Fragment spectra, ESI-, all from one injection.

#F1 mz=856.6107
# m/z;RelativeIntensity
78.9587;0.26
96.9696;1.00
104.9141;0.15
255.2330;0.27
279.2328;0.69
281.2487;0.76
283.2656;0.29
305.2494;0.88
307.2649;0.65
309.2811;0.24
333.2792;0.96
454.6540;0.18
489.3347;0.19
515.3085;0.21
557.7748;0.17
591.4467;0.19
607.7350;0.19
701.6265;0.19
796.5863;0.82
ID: PC 38:3, C46H86NO8P, [M+HCOO]-; phosphatidylcholine by its class-specific fragments. Sum composition; the individual chains are not resolved.

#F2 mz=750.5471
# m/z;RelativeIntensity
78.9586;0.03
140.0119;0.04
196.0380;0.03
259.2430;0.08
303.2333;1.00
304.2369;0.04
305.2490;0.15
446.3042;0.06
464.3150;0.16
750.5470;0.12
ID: Ion formula C43H77NO7P-; adduct and structure open. Likely class: Glycerophospholipids. Estimated probability 1.00.

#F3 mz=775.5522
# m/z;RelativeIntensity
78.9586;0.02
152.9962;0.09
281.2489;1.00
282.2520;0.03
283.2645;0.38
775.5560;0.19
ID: [M-H]- of PG 18:0_18:1, C42H81O10P (rule-based lipid annotation). Chain lengths come from the fragments; sn-positions and double-bond positions are open.

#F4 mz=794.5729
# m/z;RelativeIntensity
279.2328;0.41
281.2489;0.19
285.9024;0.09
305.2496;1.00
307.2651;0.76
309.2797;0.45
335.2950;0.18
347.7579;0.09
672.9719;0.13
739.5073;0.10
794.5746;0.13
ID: C45H81NO8P-; most likely C45H82NO8P as [M-H]-. No structure assigned. Likely class: Glycerophospholipids. Estimated probability 0.97.

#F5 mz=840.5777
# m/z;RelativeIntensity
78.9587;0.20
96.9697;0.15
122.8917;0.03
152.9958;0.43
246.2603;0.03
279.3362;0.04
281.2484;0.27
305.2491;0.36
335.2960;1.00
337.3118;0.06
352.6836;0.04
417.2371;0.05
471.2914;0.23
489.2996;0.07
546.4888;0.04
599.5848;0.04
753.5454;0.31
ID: [M-H]- of PS 18:1_22:2, C46H84NO10P (rule-based lipid annotation). Double-bond positions are not determined.

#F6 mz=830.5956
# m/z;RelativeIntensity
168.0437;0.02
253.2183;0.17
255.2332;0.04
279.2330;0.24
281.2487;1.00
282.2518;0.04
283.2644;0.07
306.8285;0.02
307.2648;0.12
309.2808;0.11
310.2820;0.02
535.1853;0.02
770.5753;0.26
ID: Level 3: PC 18:1_18:1 | C44H84NO8P | [M+HCOO]-.

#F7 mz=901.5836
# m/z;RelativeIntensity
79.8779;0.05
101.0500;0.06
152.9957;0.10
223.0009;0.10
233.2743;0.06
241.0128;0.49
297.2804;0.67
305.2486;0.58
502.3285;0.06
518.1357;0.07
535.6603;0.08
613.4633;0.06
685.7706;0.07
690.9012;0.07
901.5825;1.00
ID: phosphatidylinositol; PI 19:0_20:3; C48H87O13P; [M-H]-. Double-bond positions are not determined.

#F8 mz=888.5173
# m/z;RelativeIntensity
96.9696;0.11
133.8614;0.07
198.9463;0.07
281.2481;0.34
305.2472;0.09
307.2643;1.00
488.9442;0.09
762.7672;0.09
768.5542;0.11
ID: No confident match or formula.

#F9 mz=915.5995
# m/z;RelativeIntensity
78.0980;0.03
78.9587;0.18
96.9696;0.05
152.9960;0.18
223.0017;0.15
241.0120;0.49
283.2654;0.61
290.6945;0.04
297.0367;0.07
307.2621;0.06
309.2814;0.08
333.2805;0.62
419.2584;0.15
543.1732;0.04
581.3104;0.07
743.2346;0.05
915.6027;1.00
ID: phosphatidylinositol; PI 18:0_22:3; C49H89O13P; [M-H]-. Chain lengths come from the fragments; sn-positions and double-bond positions are open.

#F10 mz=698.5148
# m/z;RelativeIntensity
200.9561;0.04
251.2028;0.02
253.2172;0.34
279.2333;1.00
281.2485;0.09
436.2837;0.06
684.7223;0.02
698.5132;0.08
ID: C39H73NO7P-; most likely C39H74NO7P as [M-H]-. No structure assigned. Likely class: Glycerophospholipids. Estimated probability 0.98.

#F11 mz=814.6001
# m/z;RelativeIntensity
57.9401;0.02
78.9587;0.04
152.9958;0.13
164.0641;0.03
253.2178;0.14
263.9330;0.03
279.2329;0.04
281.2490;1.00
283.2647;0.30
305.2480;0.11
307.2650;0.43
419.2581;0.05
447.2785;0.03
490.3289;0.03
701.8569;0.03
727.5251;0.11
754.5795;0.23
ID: C45H85NO9P-; most likely C44H84NO7P as [M+HCOO]-. No structure assigned. Likely class: Glycerophospholipids. Estimated probability 0.95.

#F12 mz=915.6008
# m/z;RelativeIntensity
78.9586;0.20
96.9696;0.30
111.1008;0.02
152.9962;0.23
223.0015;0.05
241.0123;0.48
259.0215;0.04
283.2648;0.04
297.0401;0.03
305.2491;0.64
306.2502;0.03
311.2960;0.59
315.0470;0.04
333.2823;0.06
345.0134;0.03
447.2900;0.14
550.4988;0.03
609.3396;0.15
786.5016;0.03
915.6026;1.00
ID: [M-H]- of PI 20:0_20:3, C49H89O13P (rule-based lipid annotation). Chain lengths come from the fragments; sn-positions and double-bond positions are open.

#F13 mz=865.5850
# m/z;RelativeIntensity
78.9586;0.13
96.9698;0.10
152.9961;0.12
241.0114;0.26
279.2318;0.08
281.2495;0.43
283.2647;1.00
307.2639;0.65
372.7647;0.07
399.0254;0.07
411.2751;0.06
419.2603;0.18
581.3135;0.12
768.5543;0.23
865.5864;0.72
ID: Fragments are those of a phosphatidylinositol. Mass fits PI 18:0_18:0, C45H87O13P, as [M-H]-. The spectrum gives chain length, not branching or attachment site.

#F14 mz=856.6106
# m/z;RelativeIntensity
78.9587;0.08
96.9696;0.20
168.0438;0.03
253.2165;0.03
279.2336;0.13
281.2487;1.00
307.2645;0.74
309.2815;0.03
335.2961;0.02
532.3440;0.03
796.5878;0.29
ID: phosphatidylcholine; PC 18:1_20:2; C46H86NO8P; [M+HCOO]-. Chain lengths come from the fragments; sn-positions and double-bond positions are open.

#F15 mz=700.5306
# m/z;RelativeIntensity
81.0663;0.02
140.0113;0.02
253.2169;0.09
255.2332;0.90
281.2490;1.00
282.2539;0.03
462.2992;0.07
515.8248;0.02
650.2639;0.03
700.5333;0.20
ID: C39H75NO7P-; most likely C39H76NO7P as [M-H]-. No structure assigned. Likely class: Glycerophospholipids. Estimated probability 0.99.

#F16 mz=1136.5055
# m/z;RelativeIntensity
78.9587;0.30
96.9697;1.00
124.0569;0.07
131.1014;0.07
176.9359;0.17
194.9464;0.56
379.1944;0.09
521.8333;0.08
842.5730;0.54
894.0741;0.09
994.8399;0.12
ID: No confident match or formula.

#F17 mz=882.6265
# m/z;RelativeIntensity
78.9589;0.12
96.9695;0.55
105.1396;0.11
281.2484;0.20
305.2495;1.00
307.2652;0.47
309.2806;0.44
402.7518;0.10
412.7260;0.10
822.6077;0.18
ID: [M+HCOO]- of PC 40:4, C48H88NO8P (rule-based lipid annotation).

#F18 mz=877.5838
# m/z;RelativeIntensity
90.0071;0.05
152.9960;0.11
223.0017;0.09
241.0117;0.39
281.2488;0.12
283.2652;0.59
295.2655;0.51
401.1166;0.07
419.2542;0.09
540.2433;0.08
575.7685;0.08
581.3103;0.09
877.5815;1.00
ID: Level 3: PI 18:0_19:1 | C46H87O13P | [M-H]-.

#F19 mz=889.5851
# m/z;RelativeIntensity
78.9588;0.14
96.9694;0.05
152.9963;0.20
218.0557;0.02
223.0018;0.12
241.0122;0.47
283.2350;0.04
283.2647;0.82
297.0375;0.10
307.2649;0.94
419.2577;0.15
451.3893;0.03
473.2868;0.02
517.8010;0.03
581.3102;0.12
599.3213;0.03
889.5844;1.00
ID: PI 18:0_20:2, C47H87O13P, [M-H]-; phosphatidylinositol by its class-specific fragments. Double-bond positions are not determined.

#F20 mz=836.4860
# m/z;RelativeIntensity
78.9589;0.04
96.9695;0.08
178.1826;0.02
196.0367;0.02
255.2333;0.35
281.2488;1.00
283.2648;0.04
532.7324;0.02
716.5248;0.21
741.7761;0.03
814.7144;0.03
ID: Unknown.

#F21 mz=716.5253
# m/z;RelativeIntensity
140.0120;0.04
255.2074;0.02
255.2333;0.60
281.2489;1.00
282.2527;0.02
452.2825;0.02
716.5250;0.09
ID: Lipid: PE 16:0_18:1 (C39H76NO8P, [M-H]-). Chain lengths come from the fragments; sn-positions and double-bond positions are open.

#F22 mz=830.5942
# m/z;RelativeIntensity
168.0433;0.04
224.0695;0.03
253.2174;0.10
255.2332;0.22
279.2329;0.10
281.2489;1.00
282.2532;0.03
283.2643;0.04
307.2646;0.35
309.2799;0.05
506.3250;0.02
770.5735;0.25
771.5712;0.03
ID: Head-group and chain ions give phosphatidylcholine: PC 18:1_18:1, C44H84NO8P, [M+HCOO]-. Double-bond positions are not determined.

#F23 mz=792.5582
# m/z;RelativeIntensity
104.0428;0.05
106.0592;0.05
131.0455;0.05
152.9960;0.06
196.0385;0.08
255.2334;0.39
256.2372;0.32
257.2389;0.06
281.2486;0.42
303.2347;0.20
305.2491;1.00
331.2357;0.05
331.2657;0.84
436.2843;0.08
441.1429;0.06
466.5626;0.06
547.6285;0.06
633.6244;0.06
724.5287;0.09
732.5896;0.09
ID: [M-H]- of PE 18:1_22:4, C45H80NO8P (rule-based lipid annotation). Chain lengths come from the fragments; sn-positions and double-bond positions are open.

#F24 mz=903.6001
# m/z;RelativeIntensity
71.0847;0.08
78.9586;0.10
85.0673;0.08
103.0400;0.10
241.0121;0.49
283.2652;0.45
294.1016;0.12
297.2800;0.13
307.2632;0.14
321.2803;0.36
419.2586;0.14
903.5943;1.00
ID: Lipid: PI 39:2 (C48H89O13P, [M-H]-). Sum composition; the individual chains are not resolved.

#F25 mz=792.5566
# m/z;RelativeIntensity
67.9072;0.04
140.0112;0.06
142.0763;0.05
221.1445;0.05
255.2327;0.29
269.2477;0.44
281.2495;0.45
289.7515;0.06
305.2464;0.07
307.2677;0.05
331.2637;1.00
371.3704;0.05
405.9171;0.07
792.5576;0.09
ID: Fragments are those of a phosphatidylethanolamine. Mass fits PE 18:1_22:4, C45H80NO8P, as [M-H]-.

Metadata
Organism or sample type: Homo sapiens
MS platform: Thermo Q Exactive Orbitrap
Strain: LNCaP AI
Method: negative polarity, reversed-phase C18
Material: LNCaP AI cells
Extract: butanol-methanol (1:1)
Sample: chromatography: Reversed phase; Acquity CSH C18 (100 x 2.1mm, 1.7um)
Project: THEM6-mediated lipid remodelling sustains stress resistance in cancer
